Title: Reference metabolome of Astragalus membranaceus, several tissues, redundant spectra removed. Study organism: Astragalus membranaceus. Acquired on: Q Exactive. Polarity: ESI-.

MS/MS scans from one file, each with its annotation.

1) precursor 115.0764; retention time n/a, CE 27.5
[59.0138 <0.017> = C2H3O2-; 71.0138 <0.047> = C3H3O2-; 71.0502 <0.037> = C4H7O-; 73.0406 <0.015>; 85.0296 <0.020> = C4H5O2-; 97.0294 <0.035>; 115.0764 <1.000> = C6H11O2- precursor]
-> Likely formula C6H12O2 ([M-H]-, ion C6H11O2-). Estimated probability 0.95.
Possible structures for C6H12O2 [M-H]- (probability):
  hexanoate, CCCCCC(=O)O 21%
  2-ethylbutyric acid, CCC(CC)C(=O)O 11%
  4-Methylvaleric acid, CC(C)CCC(=O)O 10%
  Cyclohexane-1,2-diol, OC1CCCCC1O 5%
  Methyl pentanoate, CCCCC(=O)OC 4%
  none of these 49%

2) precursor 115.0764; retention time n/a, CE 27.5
[58.0059 <0.146>; 71.0138 <0.146> = C3H3O2-; 71.0502 <0.155> = C4H7O-; 73.0294 <0.162> = C3H5O2-; 85.0295 <0.157> = C4H5O2-; 85.0658 <0.192> = C5H9O-; 87.0452 <0.322> = C4H7O2-; 99.0450 <0.217> = C5H7O2-; 113.0609 <0.043>; 115.0764 <1.000> = C6H11O2- precursor]
-> Likely formula C6H12O2 ([M-H]-, ion C6H11O2-). Class: Organooxygen compounds. Estimated probability 0.98.
Possible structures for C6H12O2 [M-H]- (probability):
  1,3,3-trimethylcyclopropane-1,2-diol, CC1(C)C(O)C1(C)O 26%
  1,2-dimethylcyclobutane-1,2-diol, CC1(O)CCC1(C)O 14%
  hex-1-ene-3,3-diol, C=CC(O)(O)CCC 11%
  1-hydroxy-4-methylpentan-2-one, CC(C)CC(=O)CO 8%
  2S-Hydroxyhexan-3-one, CCCC(=O)C(C)O 6%
  none of these 35%

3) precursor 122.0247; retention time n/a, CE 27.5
[50.0775 <0.009>; 68.0142 <0.018> = C3H2NO-; 78.0348 <0.232> = C5H4N-; 94.0296 <0.122> = C5H4NO-; 122.0247 <1.000> = C6H4NO2- precursor]
-> Likely formula C6H5NO2 ([M-H]-, ion C6H4NO2-). Estimated probability 0.98.
Possible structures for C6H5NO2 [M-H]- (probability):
  Isonicotinic acid, O=C(O)c1ccncc1 43%
  Picolinic acid, O=C(O)c1ccccn1 3%
  none of these 54%

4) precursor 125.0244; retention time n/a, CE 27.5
[69.0345 <0.011>; 81.0346 <0.294> = C5H5O-; 97.0294 <0.015> = C5H5O2-; 125.0244 <1.000> = C6H5O3- precursor]
-> Likely formula C6H6O3 ([M-H]-, ion C6H5O3-). Estimated probability 0.98.
Possible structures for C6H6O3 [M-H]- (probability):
  4-Hydroxy-6-methyl-2-pyrone, Cc1cc(O)cc(=O)o1 16%
  5-Methyl-2-furancarboxylic acid, Cc1ccc(C(=O)O)o1 6%
  4-methylfuran-2-carboxylic acid, Cc1coc(C(=O)O)c1 4%
  2-hydroxy-3-methyl-4H-pyran-4-one, Cc1c(O)ccoc1=O 3%
  Cc1cc(=O)occ1O (in silico) 3%
  none of these 68%

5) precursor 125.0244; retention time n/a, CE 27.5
[69.0345 <0.009>; 81.0346 <0.292> = C5H5O-; 97.0295 <0.015> = C5H5O2-; 125.0244 <1.000> = C6H5O3- precursor]
-> Likely formula C6H6O3 ([M-H]-, ion C6H5O3-). Estimated probability 0.98.
Possible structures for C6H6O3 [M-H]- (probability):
  4-Hydroxy-6-methyl-2-pyrone, Cc1cc(O)cc(=O)o1 16%
  5-Methyl-2-furancarboxylic acid, Cc1ccc(C(=O)O)o1 6%
  4-methylfuran-2-carboxylic acid, Cc1coc(C(=O)O)c1 4%
  2-hydroxy-3-methyl-4H-pyran-4-one, Cc1c(O)ccoc1=O 3%
  Cc1cc(=O)occ1O (in silico) 3%
  none of these 68%

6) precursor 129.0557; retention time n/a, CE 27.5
[55.0188 <0.188> = C3H3O-; 57.0345 <0.317> = C3H5O-; 71.0138 <0.394> = C3H3O2-; 81.0346 <0.113> = C5H5O-; 83.0503 <0.716> = C5H7O-; 85.0295 <0.431> = C4H5O2-; 85.0659 <0.474> = C5H9O-; 86.0247 <0.278>; 111.0451 <0.446> = C6H7O2-; 129.0558 <1.000> = C6H9O3- precursor]
-> Ion formula C6H9O3-; adduct and structure open. Estimated probability 1.00.

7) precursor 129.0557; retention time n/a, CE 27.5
[50.9810 <0.041>; 55.0187 <0.322> = C3H3O-; 57.0344 <0.088> = C3H5O-; 58.9367 <0.046>; 59.0138 <0.047> = C2H3O2-; 71.0138 <0.326> = C3H3O2-; 78.9406 <0.051>; 85.0294 <0.577> = C4H5O2-; 129.0559 <1.000> = C6H9O3- precursor]
-> Ion formula C6H9O3-; adduct and structure open. Estimated probability 1.00.

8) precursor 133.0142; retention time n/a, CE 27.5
[71.0138 <0.516> = C3H3O2-; 72.9930 <0.092> = C2HO3-; 87.0086 <0.060> = C3H3O3-; 89.0244 <0.100> = C3H5O3-; 115.0036 <1.000> = C4H3O4-; 133.0143 <0.315> = C4H5O5- precursor]
-> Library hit: Malic acid; C4H6O5; [M-H]-; O=C(O)CC(O)C(=O)O. Belongs to Hydroxy acids and derivatives.

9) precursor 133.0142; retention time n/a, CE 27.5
[71.0137 <0.481> = C3H3O2-; 72.9930 <0.104> = C2HO3-; 87.0088 <0.024> = C3H3O3-; 89.0244 <0.076> = C3H5O3-; 115.0036 <1.000> = C4H3O4-; 133.0142 <0.353> = C4H5O5- precursor]
-> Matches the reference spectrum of Malic acid. Formula C4H6O5, ion [M-H]-, structure O=C(O)CC(O)C(=O)O. Belongs to Organic acids and derivatives > Hydroxy acids and derivatives.

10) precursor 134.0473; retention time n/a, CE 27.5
[72.0172 <0.013>; 92.0255 <0.024> = C4H2N3-; 107.0363 <0.128> = C4H3N4-; 116.0070 <0.040>; 134.0472 <1.000> = C5H4N5- precursor]
-> C5H5N5, seen as [M-H]-; assigned to Adenine, Nc1nc[nH]c2ncnc1-2. Estimated probability 0.91.
Possible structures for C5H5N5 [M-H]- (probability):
  Adenine, Nc1nc[nH]c2ncnc1-2 91%
  none of these 9%

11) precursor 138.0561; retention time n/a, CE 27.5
[94.0380 <0.019>; 95.0502 <0.018>; 123.0326 <0.716> = C6H5NO2-•; 138.0561 <1.000> = C7H8NO2- precursor]
-> Ion formula C7H8NO2-; adduct and structure open. Estimated probability 1.00.

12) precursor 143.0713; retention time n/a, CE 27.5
[57.0345 <0.074> = C3H5O-; 59.0138 <0.073> = C2H3O2-; 71.0137 <0.073> = C3H3O2-; 81.0345 <0.095> = C5H5O-; 83.0502 <0.798> = C5H7O-; 85.0295 <0.061> = C4H5O2-; 97.0660 <0.106> = C6H9O-; 99.0815 <0.515> = C6H11O-; 125.0607 <0.581> = C7H9O2-; 143.0713 <1.000> = C7H11O3- precursor]
-> Ion formula C7H11O3-; adduct and structure open. Estimated probability 1.00.
